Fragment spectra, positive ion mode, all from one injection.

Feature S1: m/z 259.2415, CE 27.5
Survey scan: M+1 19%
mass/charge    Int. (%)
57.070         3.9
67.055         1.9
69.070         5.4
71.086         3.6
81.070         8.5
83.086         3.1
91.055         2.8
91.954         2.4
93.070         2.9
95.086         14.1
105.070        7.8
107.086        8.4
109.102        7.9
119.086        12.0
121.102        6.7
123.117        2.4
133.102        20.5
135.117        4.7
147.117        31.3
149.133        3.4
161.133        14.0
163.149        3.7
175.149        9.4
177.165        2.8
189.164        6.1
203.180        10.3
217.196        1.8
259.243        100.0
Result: Composition C19H31+; not identified further. RT = 21.9 min.
Peak formulas, by exact mass: 259.243: C19H31+ precursor; 217.196: C16H25+ loss of C3H6; 203.180: C15H23+ loss of C4H8; 189.164: C14H21+ loss of C5H10; 177.165: C13H21+ loss of C6H10; 175.149: C13H19+ loss of C6H12; 163.149: C12H19+ loss of C7H12; 161.133: C12H17+ loss of C7H14; 149.133: C11H17+; 147.117: C11H15+; 135.117: C10H15+; 133.102: C10H13+; 123.117: C9H15+; 121.102: C9H13+; 119.086: C9H11+; 109.102: C8H13+; 107.086: C8H11+; 105.070: C8H9+; 95.086: C7H11+; 93.070: C7H9+; 91.055: C7H7+; 83.086: C6H11+; 81.070: C6H9+; 71.086: C5H11+; 69.070: C5H9+; 67.055: C5H7+; 57.070: C4H9+

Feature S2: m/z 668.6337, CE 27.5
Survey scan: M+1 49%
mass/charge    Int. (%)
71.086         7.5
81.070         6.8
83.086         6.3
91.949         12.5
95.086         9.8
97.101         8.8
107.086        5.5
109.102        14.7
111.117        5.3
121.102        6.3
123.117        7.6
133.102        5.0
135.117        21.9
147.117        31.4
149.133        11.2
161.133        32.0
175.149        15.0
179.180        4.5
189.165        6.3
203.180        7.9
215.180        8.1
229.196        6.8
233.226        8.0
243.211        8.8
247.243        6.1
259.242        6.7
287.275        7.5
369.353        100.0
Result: Level 3: CE 18:1 | C45H78O2 | [M+NH4]+. RT = 22.0 min.
Peak formulas, by exact mass: 369.353: C27H45+; 287.275: C21H35+; 259.242: C19H31+; 247.243: C18H31+; 243.211: C18H27+; 233.226: C17H29+; 229.196: C17H25+; 215.180: C16H23+; 203.180: C15H23+; 189.165: C14H21+; 179.180: C13H23+; 175.149: C13H19+; 161.133: C12H17+; 149.133: C11H17+; 147.117: C11H15+; 135.117: C10H15+; 133.102: C10H13+; 123.117: C9H15+; 121.102: C9H13+; 111.117: C8H15+; 109.102: C8H13+; 107.086: C8H11+; 97.101: C7H13+; 95.086: C7H11+; 83.086: C6H11+; 81.070: C6H9+; 71.086: C5H11+

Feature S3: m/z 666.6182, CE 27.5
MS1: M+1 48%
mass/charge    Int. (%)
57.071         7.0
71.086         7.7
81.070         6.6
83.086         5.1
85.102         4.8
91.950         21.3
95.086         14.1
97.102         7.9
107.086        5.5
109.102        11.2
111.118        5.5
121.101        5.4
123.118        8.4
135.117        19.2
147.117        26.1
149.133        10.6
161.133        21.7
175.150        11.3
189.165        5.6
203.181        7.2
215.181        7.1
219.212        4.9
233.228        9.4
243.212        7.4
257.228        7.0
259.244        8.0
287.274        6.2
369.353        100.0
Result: CE 18:2, C45H76O2, [M+NH4]+; cholesteryl ester by its class-specific fragments. RT = 22.0 min.
Peak formulas, by exact mass: 369.353: C27H45+; 287.274: C21H35+; 259.244: C19H31+; 257.228: C19H29+; 243.212: C18H27+; 233.228: C17H29+; 219.212: C16H27+; 215.181: C16H23+; 203.181: C15H23+; 189.165: C14H21+; 175.150: C13H19+; 161.133: C12H17+; 149.133: C11H17+; 147.117: C11H15+; 135.117: C10H15+; 123.118: C9H15+; 121.101: C9H13+; 111.118: C8H15+; 109.102: C8H13+; 107.086: C8H11+; 97.102: C7H13+; 95.086: C7H11+; 85.102: C6H13+; 83.086: C6H11+; 81.070: C6H9+; 71.086: C5H11+; 57.071: C4H9+

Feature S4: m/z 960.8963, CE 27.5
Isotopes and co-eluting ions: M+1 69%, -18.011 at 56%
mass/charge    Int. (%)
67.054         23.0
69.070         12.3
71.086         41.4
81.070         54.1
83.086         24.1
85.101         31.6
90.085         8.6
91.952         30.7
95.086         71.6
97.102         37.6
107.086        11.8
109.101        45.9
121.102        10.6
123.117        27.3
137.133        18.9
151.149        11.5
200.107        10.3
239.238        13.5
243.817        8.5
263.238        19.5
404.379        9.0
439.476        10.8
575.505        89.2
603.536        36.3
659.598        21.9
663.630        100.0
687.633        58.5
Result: Lipid: TG 58:2 (C61H114O6, [M+NH4]+). Sum composition; the individual chains are not resolved. RT = 22.1 min.
Peak formulas, by exact mass: 687.633: C45H83O4+; 663.630: C43H83O4+; 659.598: C43H79O4+; 603.536: C39H71O4+; 575.505: C37H67O4+; 263.238: C18H31O+; 239.238: C16H31O+; 200.107: C13H14NO+; 151.149: C11H19+; 137.133: C10H17+; 123.117: C9H15+; 121.102: C9H13+; 109.101: C8H13+; 107.086: C8H11+; 97.102: C7H13+; 95.086: C7H11+; 85.101: C6H13+; 83.086: C6H11+; 81.070: C6H9+; 71.086: C5H11+; 69.070: C5H9+; 67.054: C5H7+

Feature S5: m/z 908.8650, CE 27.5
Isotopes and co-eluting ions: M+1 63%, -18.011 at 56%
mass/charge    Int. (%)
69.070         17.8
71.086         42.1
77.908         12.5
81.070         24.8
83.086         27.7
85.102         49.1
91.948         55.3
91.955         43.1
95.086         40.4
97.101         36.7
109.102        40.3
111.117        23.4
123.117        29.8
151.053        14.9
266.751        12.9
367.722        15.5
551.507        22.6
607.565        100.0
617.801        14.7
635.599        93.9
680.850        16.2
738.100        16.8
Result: Level 3: TG 54:0 | C57H110O6 | [M+NH4]+. RT = 22.1 min.
Peak formulas, by exact mass: 635.599: C41H79O4+; 607.565: C39H75O4+; 551.507: C35H67O4+; 123.117: C9H15+; 111.117: C8H15+; 109.102: C8H13+; 97.101: C7H13+; 95.086: C7H11+; 85.102: C6H13+; 83.086: C6H11+; 81.070: C6H9+; 71.086: C5H11+; 69.070: C5H9+

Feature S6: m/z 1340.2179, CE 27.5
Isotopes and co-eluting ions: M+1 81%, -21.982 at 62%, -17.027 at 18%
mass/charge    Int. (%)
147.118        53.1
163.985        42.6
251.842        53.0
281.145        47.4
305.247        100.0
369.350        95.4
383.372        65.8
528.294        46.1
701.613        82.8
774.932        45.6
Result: Not annotated. RT = 22.1 min

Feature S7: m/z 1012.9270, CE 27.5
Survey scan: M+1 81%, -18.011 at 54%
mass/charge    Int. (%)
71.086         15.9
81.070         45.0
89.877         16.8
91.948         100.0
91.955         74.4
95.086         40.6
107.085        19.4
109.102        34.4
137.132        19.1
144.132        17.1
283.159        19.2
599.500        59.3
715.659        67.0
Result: Level 3: TG 62:4 | C65H118O6 | [M+NH4]+. RT = 22.1 min.
Peak formulas, by exact mass: 715.659: C47H87O4+; 283.159: C18H21NO2+•; 137.132: C10H17+; 109.102: C8H13+; 107.085: C8H11+; 95.086: C7H11+; 81.070: C6H9+; 71.086: C5H11+

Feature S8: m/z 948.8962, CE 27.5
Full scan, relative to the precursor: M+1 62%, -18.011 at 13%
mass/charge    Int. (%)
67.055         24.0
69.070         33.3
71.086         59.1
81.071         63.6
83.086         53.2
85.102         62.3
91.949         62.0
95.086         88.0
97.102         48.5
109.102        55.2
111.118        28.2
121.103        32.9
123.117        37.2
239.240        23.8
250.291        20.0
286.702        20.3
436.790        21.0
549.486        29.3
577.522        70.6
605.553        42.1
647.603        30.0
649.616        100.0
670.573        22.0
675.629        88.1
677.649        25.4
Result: Level 3: TG 57:1 | C60H114O6 | [M+NH4]+. Only the total of carbons and double bonds is known. RT = 22.2 min.
Peak formulas, by exact mass: 677.649: C44H85O4+; 675.629: C44H83O4+; 649.616: C42H81O4+; 647.603: C42H79O4+; 605.553: C39H73O4+; 577.522: C37H69O4+; 549.486: C35H65O4+; 123.117: C9H15+; 121.103: C9H13+; 111.118: C8H15+; 109.102: C8H13+; 97.102: C7H13+; 95.086: C7H11+; 85.102: C6H13+; 83.086: C6H11+; 81.071: C6H9+; 71.086: C5H11+; 69.070: C5H9+; 67.055: C5H7+

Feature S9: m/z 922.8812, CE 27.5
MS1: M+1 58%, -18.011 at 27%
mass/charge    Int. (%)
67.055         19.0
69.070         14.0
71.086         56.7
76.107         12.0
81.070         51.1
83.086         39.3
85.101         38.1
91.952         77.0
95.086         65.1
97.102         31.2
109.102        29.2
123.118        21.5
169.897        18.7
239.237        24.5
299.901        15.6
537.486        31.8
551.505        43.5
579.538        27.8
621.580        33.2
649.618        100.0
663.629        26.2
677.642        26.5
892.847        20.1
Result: triacylglycerol; TG 55:0; C58H112O6; [M+NH4]+. Sum composition; the individual chains are not resolved. RT = 22.2 min.
Peak formulas, by exact mass: 663.629: C43H83O4+; 649.618: C42H81O4+; 621.580: C40H77O4+; 579.538: C37H71O4+; 551.505: C35H67O4+; 537.486: C34H65O4+; 239.237: C16H31O+; 123.118: C9H15+; 109.102: C8H13+; 97.102: C7H13+; 95.086: C7H11+; 85.101: C6H13+; 83.086: C6H11+; 81.070: C6H9+; 71.086: C5H11+; 69.070: C5H9+; 67.055: C5H7+

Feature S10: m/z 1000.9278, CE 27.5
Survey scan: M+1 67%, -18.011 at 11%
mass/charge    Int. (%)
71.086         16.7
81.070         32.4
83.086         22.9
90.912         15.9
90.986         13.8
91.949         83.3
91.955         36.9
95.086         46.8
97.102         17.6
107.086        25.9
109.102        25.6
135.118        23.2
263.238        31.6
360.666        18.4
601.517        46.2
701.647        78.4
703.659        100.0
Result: Level 3: TG 61:3 | C64H118O6 | [M+NH4]+. RT = 22.2 min.
Peak formulas, by exact mass: 703.659: C46H87O4+; 701.647: C46H85O4+; 601.517: C39H69O4+; 263.238: C18H31O+; 135.118: C10H15+; 109.102: C8H13+; 107.086: C8H11+; 97.102: C7H13+; 95.086: C7H11+; 83.086: C6H11+; 81.070: C6H9+; 71.086: C5H11+

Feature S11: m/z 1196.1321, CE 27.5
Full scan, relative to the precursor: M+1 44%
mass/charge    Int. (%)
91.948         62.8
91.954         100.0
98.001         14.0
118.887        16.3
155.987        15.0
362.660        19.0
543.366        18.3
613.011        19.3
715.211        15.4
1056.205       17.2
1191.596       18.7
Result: Not annotated. RT = 22.2 min

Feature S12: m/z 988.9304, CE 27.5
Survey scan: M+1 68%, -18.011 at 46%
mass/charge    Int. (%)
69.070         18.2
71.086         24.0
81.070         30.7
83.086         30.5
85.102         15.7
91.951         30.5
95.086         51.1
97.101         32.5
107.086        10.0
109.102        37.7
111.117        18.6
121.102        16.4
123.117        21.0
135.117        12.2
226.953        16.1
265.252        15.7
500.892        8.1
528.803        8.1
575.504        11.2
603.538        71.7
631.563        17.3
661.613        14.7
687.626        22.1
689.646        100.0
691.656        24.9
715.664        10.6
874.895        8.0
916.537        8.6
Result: Level 3: TG 60:2 | C63H118O6 | [M+NH4]+. Only the total of carbons and double bonds is known. RT = 22.2 min.
Peak formulas, by exact mass: 874.895: C58H116NO3+; 715.664: C47H87O4+; 689.646: C45H85O4+; 687.626: C45H83O4+; 661.613: C43H81O4+; 603.538: C39H71O4+; 575.504: C37H67O4+; 265.252: C18H33O+; 135.117: C10H15+; 123.117: C9H15+; 121.102: C9H13+; 111.117: C8H15+; 109.102: C8H13+; 107.086: C8H11+; 97.101: C7H13+; 95.086: C7H11+; 85.102: C6H13+; 83.086: C6H11+; 81.070: C6H9+; 71.086: C5H11+; 69.070: C5H9+

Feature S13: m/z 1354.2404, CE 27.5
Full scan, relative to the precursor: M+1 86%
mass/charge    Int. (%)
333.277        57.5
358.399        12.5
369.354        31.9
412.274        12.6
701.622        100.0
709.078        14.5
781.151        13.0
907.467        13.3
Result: Not annotated. RT = 22.3 min

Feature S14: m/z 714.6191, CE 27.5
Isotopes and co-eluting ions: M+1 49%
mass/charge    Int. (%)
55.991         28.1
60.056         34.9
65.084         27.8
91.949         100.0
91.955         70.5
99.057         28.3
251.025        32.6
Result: No confident match or formula. RT = 22.3 min

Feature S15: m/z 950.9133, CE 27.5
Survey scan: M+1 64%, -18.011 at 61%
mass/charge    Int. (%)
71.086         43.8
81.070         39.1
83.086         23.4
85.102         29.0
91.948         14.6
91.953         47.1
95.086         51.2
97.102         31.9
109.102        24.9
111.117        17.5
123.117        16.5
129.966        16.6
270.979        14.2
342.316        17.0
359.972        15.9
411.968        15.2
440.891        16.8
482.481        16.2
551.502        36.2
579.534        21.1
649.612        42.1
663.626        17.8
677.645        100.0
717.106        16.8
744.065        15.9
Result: Level 3: TG 57:0 | C60H116O6 | [M+NH4]+. Sum composition; the individual chains are not resolved. RT = 22.4 min.
Peak formulas, by exact mass: 677.645: C44H85O4+; 649.612: C42H81O4+; 579.534: C37H71O4+; 551.502: C35H67O4+; 342.316: C24H40N+; 123.117: C9H15+; 111.117: C8H15+; 109.102: C8H13+; 97.102: C7H13+; 95.086: C7H11+; 85.102: C6H13+; 83.086: C6H11+; 81.070: C6H9+; 71.086: C5H11+

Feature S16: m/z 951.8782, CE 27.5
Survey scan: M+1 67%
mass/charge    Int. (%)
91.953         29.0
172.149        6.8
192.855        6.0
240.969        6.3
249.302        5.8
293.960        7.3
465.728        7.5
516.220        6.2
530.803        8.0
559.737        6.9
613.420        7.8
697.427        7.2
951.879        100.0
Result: Unassigned. RT = 22.6 min

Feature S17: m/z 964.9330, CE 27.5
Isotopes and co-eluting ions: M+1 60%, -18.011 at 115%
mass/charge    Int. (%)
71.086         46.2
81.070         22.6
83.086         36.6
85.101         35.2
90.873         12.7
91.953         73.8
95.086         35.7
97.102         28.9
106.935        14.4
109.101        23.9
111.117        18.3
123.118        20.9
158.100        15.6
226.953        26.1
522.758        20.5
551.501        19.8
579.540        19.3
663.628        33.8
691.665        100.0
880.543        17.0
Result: Best ion formula, uncertain: C61H122NO6+. RT = 22.6 min.
Peak formulas, by exact mass: 691.665: C45H87O4+; 663.628: C43H83O4+; 579.540: C37H71O4+; 551.501: C35H67O4+; 123.118: C9H15+; 111.117: C8H15+; 109.101: C8H13+; 97.102: C7H13+; 95.086: C7H11+; 85.101: C6H13+; 83.086: C6H11+; 81.070: C6H9+; 71.086: C5H11+

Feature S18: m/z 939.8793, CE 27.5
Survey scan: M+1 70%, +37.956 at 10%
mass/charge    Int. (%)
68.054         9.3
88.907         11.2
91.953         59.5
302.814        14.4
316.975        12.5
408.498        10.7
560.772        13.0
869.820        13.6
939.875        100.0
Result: Unassigned. RT = 22.6 min

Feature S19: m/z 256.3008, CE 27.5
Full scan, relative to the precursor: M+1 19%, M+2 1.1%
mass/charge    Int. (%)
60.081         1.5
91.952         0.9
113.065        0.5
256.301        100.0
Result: Composition C17H38N+; not identified further. Likely class: Organonitrogen compounds. RT = 22.8 min.
Possible structures for C17H38N [M]+ (probability): Trimethyltetradecylammonium, CCCCCCCCCCCCCC[N+](C)(C)C, p=41%; something else, p=59%
Peak formulas, by exact mass: 256.301: C17H38N+ precursor; 60.081: C3H10N+

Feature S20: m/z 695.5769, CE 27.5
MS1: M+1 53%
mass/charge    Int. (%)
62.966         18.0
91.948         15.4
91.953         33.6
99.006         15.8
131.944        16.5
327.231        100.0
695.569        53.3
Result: Not annotated. RT = 23.6 min

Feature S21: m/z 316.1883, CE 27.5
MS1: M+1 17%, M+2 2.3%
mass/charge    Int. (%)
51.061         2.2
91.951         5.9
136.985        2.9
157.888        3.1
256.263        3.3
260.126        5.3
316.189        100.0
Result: No annotation. RT = 27.2 min

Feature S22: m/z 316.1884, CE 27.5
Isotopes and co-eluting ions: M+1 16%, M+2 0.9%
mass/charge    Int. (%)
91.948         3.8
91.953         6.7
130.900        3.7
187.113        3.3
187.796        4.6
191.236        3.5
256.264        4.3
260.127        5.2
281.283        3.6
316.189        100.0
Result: Unassigned. RT = 27.9 min

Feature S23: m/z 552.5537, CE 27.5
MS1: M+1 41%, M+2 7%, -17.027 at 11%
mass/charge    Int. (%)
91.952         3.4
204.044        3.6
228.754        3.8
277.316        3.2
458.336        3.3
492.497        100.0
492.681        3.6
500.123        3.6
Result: Not annotated. RT = 28.9 min

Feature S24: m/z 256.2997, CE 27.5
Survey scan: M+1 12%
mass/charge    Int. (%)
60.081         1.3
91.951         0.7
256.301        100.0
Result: Trimethyltetradecylammonium, CCCCCCCCCCCCCC[N+](C)(C)C or a close isomer (C17H38N, [M]+). Likely class: Organonitrogen compounds. RT = 29.3 min.
Possible structures for C17H38N [M]+ (probability): Trimethyltetradecylammonium, CCCCCCCCCCCCCC[N+](C)(C)C, p=92%; something else, p=8%
Peak formulas, by exact mass: 256.301: C17H38N+ precursor; 60.081: C3H10N+

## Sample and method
Species: Mus musculus
MS platform: Thermo Q Exactive Orbitrap
Material: blood plasma
Medium: control diet
Treatment: dimethyl fumarate
This injection: chromatography: Reversed phase; Thermo Acclaim C30 (150 x 2.1mm,3um); sample source: Plasma
Project: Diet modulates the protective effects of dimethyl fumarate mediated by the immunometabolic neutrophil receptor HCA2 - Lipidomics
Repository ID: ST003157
